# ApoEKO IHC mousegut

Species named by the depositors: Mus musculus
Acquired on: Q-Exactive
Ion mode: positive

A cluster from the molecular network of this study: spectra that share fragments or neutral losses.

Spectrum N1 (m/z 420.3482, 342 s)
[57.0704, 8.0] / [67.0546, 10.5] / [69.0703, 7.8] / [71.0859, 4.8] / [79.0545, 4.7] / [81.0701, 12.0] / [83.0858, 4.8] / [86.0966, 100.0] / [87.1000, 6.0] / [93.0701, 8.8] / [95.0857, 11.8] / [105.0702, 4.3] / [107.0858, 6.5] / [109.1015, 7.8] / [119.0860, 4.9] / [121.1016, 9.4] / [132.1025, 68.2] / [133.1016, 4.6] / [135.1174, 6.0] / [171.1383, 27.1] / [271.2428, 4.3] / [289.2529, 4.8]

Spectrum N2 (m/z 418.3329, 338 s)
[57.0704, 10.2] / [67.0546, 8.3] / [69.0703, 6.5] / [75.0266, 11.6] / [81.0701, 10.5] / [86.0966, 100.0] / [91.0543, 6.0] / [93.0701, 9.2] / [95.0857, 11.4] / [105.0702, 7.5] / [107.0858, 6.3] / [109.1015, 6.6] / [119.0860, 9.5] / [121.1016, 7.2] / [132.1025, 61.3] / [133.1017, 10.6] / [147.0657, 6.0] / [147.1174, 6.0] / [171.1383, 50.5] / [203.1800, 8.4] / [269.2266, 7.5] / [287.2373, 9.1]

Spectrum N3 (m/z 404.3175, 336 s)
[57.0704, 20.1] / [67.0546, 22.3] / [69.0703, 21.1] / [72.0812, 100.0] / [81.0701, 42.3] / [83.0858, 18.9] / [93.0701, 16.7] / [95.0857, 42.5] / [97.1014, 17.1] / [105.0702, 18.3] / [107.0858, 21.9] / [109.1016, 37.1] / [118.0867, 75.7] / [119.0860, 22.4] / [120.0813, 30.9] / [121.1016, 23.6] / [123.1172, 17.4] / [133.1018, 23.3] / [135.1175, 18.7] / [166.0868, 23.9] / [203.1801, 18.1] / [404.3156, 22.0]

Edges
N1 = N2 +H2 (2.0153)
N2 = N3 +CH2 (14.0154)

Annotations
N2: [M+H]+ of C26H43NO3. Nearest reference: FA 20:4 amide of leucine; the fit is partial. The chain is known only by its carbons and double bonds. Class: N-acyl amide.
N1: C26H46NO3+; most likely C26H45NO3 as [M+H]+. No structure assigned. Class: Carboxylic acids and derivatives.
N3: C25H42NO3+; most likely C25H41NO3 as [M+H]+. No structure assigned. Class: Carboxylic acids and derivatives.
